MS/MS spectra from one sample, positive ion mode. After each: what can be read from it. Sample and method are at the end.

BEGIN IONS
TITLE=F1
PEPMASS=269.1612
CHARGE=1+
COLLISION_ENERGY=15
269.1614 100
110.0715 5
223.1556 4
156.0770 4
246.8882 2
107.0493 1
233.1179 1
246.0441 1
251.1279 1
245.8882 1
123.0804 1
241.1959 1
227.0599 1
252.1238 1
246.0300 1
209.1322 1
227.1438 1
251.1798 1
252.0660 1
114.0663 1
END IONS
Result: Likely formula C12H20N4O3 ([M+H]+, ion C12H21N4O3+). Class: Carboxylic acids and derivatives. Confidence 0.96.
Peak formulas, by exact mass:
- 269.1614 C12H21N4O3+ precursor
- 223.1556 C11H19N4O+ (loss of CH2O2)
- 156.0770 C6H10N3O2+ (loss of C6H11NO)
- 123.0804 C8H11O+ (loss of C4H10N4O2)
- 114.0663 C4H8N3O+ (loss of C8H13NO2)
- 110.0715 C5H8N3+ (loss of C7H13NO3)
- 107.0493 C7H7O+ (loss of C5H14N4O2)

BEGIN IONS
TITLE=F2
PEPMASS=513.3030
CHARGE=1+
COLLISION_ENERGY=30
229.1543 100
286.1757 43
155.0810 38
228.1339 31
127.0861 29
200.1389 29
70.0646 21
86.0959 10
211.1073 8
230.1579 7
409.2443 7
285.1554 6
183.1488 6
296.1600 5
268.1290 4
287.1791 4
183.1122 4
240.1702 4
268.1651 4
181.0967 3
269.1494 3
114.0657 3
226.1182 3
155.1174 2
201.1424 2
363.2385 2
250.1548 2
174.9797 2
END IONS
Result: Likely formula C23H40N6O7 ([M+H]+, ion C23H41N6O7+). Class: Polypeptides. Confidence 1.00.
Peak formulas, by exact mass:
- 409.2443 C20H33N4O5+ (loss of C3H8N2O2)
- 286.1757 C13H24N3O4+
- 285.1554 C12H21N4O4+
- 268.1290 C12H18N3O4+
- 229.1543 C11H21N2O3+
- 228.1339 C10H18N3O3+
- 211.1073 C10H15N2O3+
- 200.1389 C9H18N3O2+
- 183.1488 C10H19N2O+
- 155.0810 C7H11N2O2+
- 127.0861 C6H11N2O+
- 86.0959 C5H12N+
- 70.0646 C4H8N+

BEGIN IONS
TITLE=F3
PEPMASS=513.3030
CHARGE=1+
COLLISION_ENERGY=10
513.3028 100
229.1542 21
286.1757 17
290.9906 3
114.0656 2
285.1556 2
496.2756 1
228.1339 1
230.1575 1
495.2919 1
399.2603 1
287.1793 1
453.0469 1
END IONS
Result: Likely formula C23H40N6O7 ([M+H]+, ion C23H41N6O7+). Class: Polypeptides. Confidence 1.00.
Peak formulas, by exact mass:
- 513.3028 C23H41N6O7+ precursor
- 495.2919 C23H39N6O6+ (loss of H2O)
- 399.2603 C19H35N4O5+ (loss of C4H6N2O2)
- 286.1757 C13H24N3O4+
- 285.1556 C12H21N4O4+
- 229.1542 C11H21N2O3+
- 228.1339 C10H18N3O3+
- 114.0656 C4H8N3O+

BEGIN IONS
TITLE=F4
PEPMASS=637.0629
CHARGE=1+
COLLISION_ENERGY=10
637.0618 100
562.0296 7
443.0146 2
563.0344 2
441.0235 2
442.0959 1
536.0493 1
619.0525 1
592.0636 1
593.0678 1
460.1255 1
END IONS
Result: C20H21BrF3N8O8+ fits the precursor and fragments; [M+H]+ of C20H20BrF3N8O8. Structure not assigned.
Peak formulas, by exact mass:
- 637.0618 C20H21BrF3N8O8+ precursor
- 619.0525 C20H19BrF3N8O7+ (loss of H2O)
- 562.0296 C18H16BrF3N7O6+ (loss of C2H5NO2)

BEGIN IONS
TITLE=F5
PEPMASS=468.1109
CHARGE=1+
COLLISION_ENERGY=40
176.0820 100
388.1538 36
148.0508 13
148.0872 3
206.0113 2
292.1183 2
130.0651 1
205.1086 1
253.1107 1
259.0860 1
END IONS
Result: Likely formula C19H22ClN5O5S ([M+H]+, ion C19H23ClN5O5S+). Class: Diazinanes. Confidence 0.96.
Chance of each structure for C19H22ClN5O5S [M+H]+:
- O=c1n(CCCN2CCN(c3ccc(OS(=O)(=O)O)c(Cl)c3)CC2)nc2ccccn12 (in silico) 14%
- O=c1n(CCCN2CCN(c3ccc(Cl)c(OS(=O)(=O)O)c3)CC2)nc2ccccn12 (in silico) 8%
- none of these 78%
Peak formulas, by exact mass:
- 388.1538 C19H23ClN5O2+ (loss of SO3)
- 176.0820 C9H10N3O+
- 148.0508 C7H6N3O+

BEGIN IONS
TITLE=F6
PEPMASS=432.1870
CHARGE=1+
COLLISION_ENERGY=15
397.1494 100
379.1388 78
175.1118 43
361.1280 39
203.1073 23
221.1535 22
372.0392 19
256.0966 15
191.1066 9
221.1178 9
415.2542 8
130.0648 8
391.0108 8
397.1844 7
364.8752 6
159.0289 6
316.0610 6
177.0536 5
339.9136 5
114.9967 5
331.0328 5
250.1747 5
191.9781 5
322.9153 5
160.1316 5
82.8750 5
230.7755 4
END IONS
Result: Likely formula C19H26O10 ([M+NH4]+, ion C19H30NO10+). Confidence 0.92.
Peak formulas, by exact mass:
- 397.1494 C19H25O9+ (loss of H2O + NH3)
- 379.1388 C19H23O8+ (loss of 2 H2O + NH3)
- 361.1280 C19H21O7+ (loss of H9NO3)
- 221.1535 C14H21O2+
- 221.1178 C13H17O3+
- 203.1073 C13H15O2+
- 191.9781 C4H2NO8+
- 191.1066 C12H15O2+
- 175.1118 C12H15O+
- 159.0289 C6H7O5+

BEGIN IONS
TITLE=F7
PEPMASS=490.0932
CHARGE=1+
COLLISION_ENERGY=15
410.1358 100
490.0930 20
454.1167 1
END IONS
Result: Likely formula C19H22ClN5O5S ([M+Na]+, ion C19H22ClN5NaO5S+). Class: Diazinanes. This ion alone may not settle the call. Confidence 0.90.
Peak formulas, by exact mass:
- 490.0930 C19H22ClN5NaO5S+ precursor
- 410.1358 C19H22ClN5NaO2+ (loss of SO3)

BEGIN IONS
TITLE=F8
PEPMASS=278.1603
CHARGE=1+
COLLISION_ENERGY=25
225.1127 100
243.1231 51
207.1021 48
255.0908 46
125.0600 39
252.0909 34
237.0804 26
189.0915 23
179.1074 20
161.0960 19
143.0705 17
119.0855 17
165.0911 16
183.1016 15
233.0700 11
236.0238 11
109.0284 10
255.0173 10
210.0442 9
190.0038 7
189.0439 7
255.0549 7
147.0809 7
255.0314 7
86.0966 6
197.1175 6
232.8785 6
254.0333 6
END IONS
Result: Likely formula C12H20O6 ([M+NH4]+, ion C12H24NO6+). Confidence 0.98.
Peak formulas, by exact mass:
- 243.1231 C12H19O5+ (loss of H2O + NH3)
- 225.1127 C12H17O4+ (loss of 2 H2O + NH3)
- 207.1021 C12H15O3+ (loss of H9NO3)
- 197.1175 C11H17O3+ (loss of CH7NO3)
- 189.0915 C12H13O2+ (loss of H11NO4)
- 183.1016 C10H15O3+ (loss of C2H9NO3)
- 179.1074 C11H15O2+ (loss of CH9NO4)
- 165.0911 C10H13O2+ (loss of C2H11NO4)
- 161.0960 C11H13O+ (loss of CH11NO5)
- 147.0809 C10H11O+ (loss of C2H13NO5)
- 143.0705 C7H11O3+ (loss of C5H13NO3)
- 125.0600 C7H9O2+ (loss of C5H15NO4)
- 119.0855 C9H11+ (loss of C3H13NO6)
- 109.0284 C6H5O2+ (loss of C6H19NO4)

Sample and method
Source given for the study: Homo sapiens
Data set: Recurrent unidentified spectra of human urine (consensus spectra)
